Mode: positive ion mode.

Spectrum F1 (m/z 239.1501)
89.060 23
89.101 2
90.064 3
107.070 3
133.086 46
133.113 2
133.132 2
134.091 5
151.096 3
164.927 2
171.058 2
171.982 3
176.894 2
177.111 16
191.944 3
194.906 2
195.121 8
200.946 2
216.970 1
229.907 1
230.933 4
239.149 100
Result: pentaethylene glycol, OCCOCCOCCOCCOCCO; C10H22O6, [M+H]+. No standard was run. RT = 107 s.
Ranked candidates for C10H22O6 [M+H]+: pentaethylene glycol, OCCOCCOCCOCCOCCO (91%) | other (9%)
Peak assignments: 89.060 C4H9O2+ (piece *CCOCCO) | 107.070 C4H11O3+ (piece *OCCOCCO) | 133.086 C6H13O3+ (piece *CCOCCOCCO) | 151.096 C6H15O4+ (piece *OCCOCCOCCO) | 177.111 C8H17O4+ (piece *CCOCCOCCOCCO) | 195.121 C8H19O5+ loss of C2H4O | 239.149 C10H23O6+ precursor

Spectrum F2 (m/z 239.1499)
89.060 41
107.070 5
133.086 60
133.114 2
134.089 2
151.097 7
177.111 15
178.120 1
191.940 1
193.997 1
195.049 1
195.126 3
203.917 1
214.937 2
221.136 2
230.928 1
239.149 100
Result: pentaethylene glycol, OCCOCCOCCOCCOCCO; C10H22O6, [M+H]+. No standard was run. Class: Organooxygen compounds. RT = 108 s.
Ranked candidates for C10H22O6 [M+H]+: pentaethylene glycol, OCCOCCOCCOCCOCCO (93%) | other (7%)
Peak assignments: 89.060 C4H9O2+ (piece *CCOCCO) | 107.070 C4H11O3+ (piece *OCCOCCO) | 133.086 C6H13O3+ (piece *CCOCCOCCO) | 151.097 C6H15O4+ (piece *OCCOCCOCCO) | 177.111 C8H17O4+ (piece *CCOCCOCCOCCO) | 239.149 C10H23O6+ precursor

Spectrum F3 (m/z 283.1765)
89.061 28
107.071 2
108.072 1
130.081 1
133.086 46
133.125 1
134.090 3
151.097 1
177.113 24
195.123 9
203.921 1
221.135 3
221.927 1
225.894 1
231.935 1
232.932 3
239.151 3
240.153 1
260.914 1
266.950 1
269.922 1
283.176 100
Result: Tentative: Hexaethylene glycol (C12H26O7, [M+H]+), OCCOCCOCCOCCOCCOCCO, or a close isomer. RT = 125 s.
Peak assignments: 89.061 C4H9O2+ | 133.086 C6H13O3+ | 151.097 C6H15O4+ | 177.113 C8H17O4+ | 195.123 C8H19O5+ loss of C4H8O2 | 239.151 C10H23O6+ loss of C2H4O | 283.176 C12H27O7+ precursor

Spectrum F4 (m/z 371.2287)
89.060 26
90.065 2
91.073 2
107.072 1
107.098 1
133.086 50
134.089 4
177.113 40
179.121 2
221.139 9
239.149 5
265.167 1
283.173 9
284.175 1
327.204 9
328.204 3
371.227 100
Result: Composition C16H35O9+; not identified further. Class: Organooxygen compounds. RT = 146 s.
Peak assignments: 89.060 C4H9O2+ | 133.086 C6H13O3+ | 177.113 C8H17O4+ | 221.139 C10H21O5+ | 239.149 C10H23O6+ | 283.173 C12H27O7+ loss of C4H8O2 | 327.204 C14H31O8+ loss of C2H4O | 371.227 C16H35O9+ precursor

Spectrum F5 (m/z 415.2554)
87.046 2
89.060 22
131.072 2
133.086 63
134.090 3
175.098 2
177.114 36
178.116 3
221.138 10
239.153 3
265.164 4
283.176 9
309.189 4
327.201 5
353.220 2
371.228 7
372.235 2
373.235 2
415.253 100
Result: Neutral formula C18H38O10 ([M+H]+); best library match Nonaethylene glycol, SMILES OCCOCCOCCOCCOCCOCCOCCOCCOCCO. RT = 155 s.
Peak assignments: 87.046 C4H7O2+ | 89.060 C4H9O2+ (piece *CCOCCO) | 131.072 C6H11O3+ | 133.086 C6H13O3+ (piece *CCOCCOCCO) | 175.098 C8H15O4+ | 177.114 C8H17O4+ (piece *CCOCCOCCOCCO) | 221.138 C10H21O5+ (piece *CCOCCOCCOCCOCCO) | 265.164 C12H25O6+ (piece *CCOCCOCCOCCOCCOCCO) | 283.176 C12H27O7+ (piece *OCCOCCOCCOCCOCCOCCO) | 309.189 C14H29O7+ (piece *CCOCCOCCOCCOCCOCCOCCO) | 327.201 C14H31O8+ (piece *OCCOCCOCCOCCOCCOCCOCCO) | 353.220 C16H33O8+ (piece *CCOCCOCCOCCOCCOCCOCCOCCO) | 371.228 C16H35O9+ loss of C2H4O | 415.253 C18H39O10+ precursor

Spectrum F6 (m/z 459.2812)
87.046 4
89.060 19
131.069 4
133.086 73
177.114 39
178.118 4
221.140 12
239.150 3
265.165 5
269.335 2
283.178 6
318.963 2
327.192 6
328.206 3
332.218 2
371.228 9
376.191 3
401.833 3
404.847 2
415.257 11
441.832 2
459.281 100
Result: [M+H]+ of C20H42O11. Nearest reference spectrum decaethylene glycol, OCCOCCOCCOCCOCCOCCOCCOCCOCCOCCO; the fit is partial, so an isomer is as likely. Belongs to Organic oxygen compounds > Organooxygen compounds. RT = 162 s.
Peak assignments: 87.046 C4H7O2+ | 89.060 C4H9O2+ | 131.069 C6H11O3+ | 133.086 C6H13O3+ | 177.114 C8H17O4+ | 221.140 C10H21O5+ | 239.150 C10H23O6+ | 265.165 C12H25O6+ | 283.178 C12H27O7+ | 371.228 C16H35O9+ loss of C4H8O2 | 415.257 C18H39O10+ loss of C2H4O | 459.281 C20H43O11+ precursor

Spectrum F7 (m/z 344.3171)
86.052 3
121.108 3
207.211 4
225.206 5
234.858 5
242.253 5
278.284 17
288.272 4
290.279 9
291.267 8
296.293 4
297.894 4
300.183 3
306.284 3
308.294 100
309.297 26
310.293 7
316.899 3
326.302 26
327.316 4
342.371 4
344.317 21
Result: Ion C20H42NO3+, likely [M+H]+ of C20H41NO3; structure open. RT = 320 s.
Peak assignments: 278.284 C19H36N+ loss of CH6O3 | 291.267 C20H35O+ loss of 2 H2O + NH3 | 296.293 C19H38NO+ loss of CH4O2 | 308.294 C20H38NO+ loss of 2 H2O | 326.302 C20H40NO2+ loss of H2O | 344.317 C20H42NO3+ precursor

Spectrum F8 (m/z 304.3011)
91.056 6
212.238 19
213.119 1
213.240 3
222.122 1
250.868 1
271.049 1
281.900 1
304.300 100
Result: Benzododecinium, CCCCCCCCCCCC[N+](C)(C)Cc1ccccc1 or a close isomer (C21H38N, [M]+). Class: Benzene and substituted derivatives. RT = 343 s.
Ranked candidates for C21H38N [M]+: Benzododecinium, CCCCCCCCCCCC[N+](C)(C)Cc1ccccc1 (96%) | other (4%)
Peak assignments: 91.056 C7H7+ | 212.238 C14H30N+ loss of C7H8 | 304.300 C21H38N+ precursor

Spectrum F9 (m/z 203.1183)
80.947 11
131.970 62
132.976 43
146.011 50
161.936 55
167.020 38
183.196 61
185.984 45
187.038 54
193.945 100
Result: Unassigned. RT = 346 s

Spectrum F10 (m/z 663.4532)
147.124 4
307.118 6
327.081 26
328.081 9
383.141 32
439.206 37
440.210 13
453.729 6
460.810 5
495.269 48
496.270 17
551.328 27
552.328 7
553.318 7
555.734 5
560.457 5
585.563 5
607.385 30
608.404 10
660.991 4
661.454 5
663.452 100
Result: Level 3: C42H63O4P | [M+H]+ | Tris(2,4-di-tert-butylphenyl)phosphate or isomer | c1cc(OP(=O)(Oc2ccc(C(C)(C)C)cc2C(C)(C)C)Oc2ccc(C(C)(C)C)cc2C(C)(C)C)c(C(C)(C)C)cc1C(C)(C)C. Class: Organic acids and derivatives / Organic phosphoric acids and derivatives. RT = 532 s.
Peak assignments: 383.141 C22H24O4P+ | 439.206 C26H32O4P+ | 495.269 C30H40O4P+ | 551.328 C34H48O4P+ | 663.452 C42H64O4P+ precursor

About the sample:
Source: Homo sapiens
Instrument: maXis
This injection: method: C18 reverse phase, ESI positive, maXis; clinical group: healthy; extract: ethanol-water 1:1; material: facial skin swab
Project: Shiseido skin samples
Tags: skin, beauty products
